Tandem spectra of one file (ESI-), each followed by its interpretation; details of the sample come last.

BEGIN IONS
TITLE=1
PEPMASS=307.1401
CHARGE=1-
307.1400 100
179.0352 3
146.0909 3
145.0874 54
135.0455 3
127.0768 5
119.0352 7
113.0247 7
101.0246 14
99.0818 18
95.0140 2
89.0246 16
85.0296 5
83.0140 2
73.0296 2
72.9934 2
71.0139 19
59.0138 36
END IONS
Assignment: C13H23O8-; most likely C13H24O8 as [M-H]-. No structure assigned. Class: Fatty Acyls. (p = 0.99). Collision energy 27.5.
Annotated peaks: 59.0138: C2H3O2-; 71.0139: C3H3O2-; 85.0296: C4H5O2-; 89.0246: C3H5O3-; 99.0818: C6H11O-; 101.0246: C4H5O3-; 113.0247: C5H5O3-; 119.0352: C4H7O4-; 127.0768: C7H11O2-; 135.0455: C8H7O2-; 145.0874: C7H13O3-; 307.1400: C13H23O8- (precursor)

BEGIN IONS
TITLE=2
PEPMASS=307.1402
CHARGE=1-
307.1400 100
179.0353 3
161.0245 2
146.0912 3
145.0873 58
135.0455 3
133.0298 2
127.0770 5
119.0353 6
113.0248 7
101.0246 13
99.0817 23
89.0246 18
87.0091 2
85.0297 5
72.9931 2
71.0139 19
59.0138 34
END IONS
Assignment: C13H23O8-; most likely C13H24O8 as [M-H]-. No structure assigned. Class: Fatty Acyls. (p = 0.99). Collision energy 27.5.
Annotated peaks: 59.0138: C2H3O2-; 71.0139: C3H3O2-; 72.9931: C2HO3-; 85.0297: C4H5O2-; 87.0091: C3H3O3-; 89.0246: C3H5O3-; 99.0817: C6H11O-; 101.0246: C4H5O3-; 113.0248: C5H5O3-; 119.0353: C4H7O4-; 127.0770: C7H11O2-; 133.0298: C8H5O2-; 135.0455: C8H7O2-; 145.0873: C7H13O3-; 307.1400: C13H23O8- (precursor)

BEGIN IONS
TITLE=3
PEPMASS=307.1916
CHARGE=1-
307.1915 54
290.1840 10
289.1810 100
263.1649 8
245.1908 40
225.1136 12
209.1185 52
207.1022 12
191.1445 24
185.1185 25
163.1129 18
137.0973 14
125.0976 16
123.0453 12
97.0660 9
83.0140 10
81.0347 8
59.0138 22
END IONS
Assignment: C18H27O4-; most likely C18H28O4 as [M-H]-. No structure assigned. (p = 0.98). Collision energy 27.5.
Annotated peaks: 59.0138: C2H3O2-; 81.0347: C5H5O-; 83.0140: C4H3O2-; 97.0660: C6H9O-; 123.0453: C7H7O2-; 125.0976: C8H13O-; 137.0973: C9H13O-; 163.1129: C11H15O-; 185.1185: C10H17O3-; 191.1445: C13H19O-; 207.1022: C12H15O3-; 209.1185: C12H17O3- (loss of C6H10O); 225.1136: C12H17O4- (loss of C6H10); 245.1908: C17H25O- (loss of CH2O3); 263.1649: C16H23O3- (loss of C2H4O); 289.1810: C18H25O3- (loss of H2O); 307.1915: C18H27O4- (precursor)

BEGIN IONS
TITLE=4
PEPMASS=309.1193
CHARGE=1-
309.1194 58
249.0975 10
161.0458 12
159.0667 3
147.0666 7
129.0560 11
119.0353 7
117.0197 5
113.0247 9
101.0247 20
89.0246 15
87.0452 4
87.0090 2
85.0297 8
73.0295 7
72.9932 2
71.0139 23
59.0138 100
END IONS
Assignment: Level 3: related to the [M-H]- ion of Trehalose, OCC1OC(OC2OC(CO)C(O)C(O)C2O)C(O)C(O)C1O, with -O2 (-31.9898 Da). Formula C12H22O9, [M-H]-. Most simply two oxygens fewer, position undetermined. The scaffold is a hypothesis. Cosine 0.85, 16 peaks. Collision energy 27.5.
Annotated peaks: 59.0138: C2H3O2-; 71.0139: C3H3O2-; 72.9932: C2HO3-; 73.0295: C3H5O2-; 85.0297: C4H5O2-; 87.0090: C3H3O3-; 87.0452: C4H7O2-; 89.0246: C3H5O3-; 101.0247: C4H5O3-; 113.0247: C5H5O3-; 119.0353: C4H7O4-; 129.0560: C6H9O3-; 147.0666: C6H11O4-; 161.0458: C6H9O5-; 309.1194: C12H21O9- (precursor)

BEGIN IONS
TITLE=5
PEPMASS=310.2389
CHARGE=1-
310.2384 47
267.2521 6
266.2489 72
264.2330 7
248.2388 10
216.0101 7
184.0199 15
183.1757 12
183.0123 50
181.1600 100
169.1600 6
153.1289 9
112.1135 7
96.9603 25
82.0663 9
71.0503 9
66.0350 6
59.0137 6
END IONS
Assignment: Composition C18H32NO3-; not identified further. (p = 1.00). Collision energy 27.5.
Annotated peaks: 59.0137: C2H3O2-; 66.0350: C4H4N-; 71.0503: C4H7O-; 82.0663: C5H8N-; 112.1135: C7H14N-; 153.1289: C10H17O-; 169.1600: C11H21O-; 181.1600: C12H21O-; 183.1757: C12H23O-; 248.2388: C17H30N- (loss of CH2O3); 264.2330: C17H30NO- (loss of CH2O2); 266.2489: C17H32NO- (loss of CO2); 310.2384: C18H32NO3- (precursor)

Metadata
Organism listed for the study: Houttuynia cordata
Instrument: Q Exactive
Data set: Reference metabolome of Houttuynia cordata, several tissues, redundant spectra removed
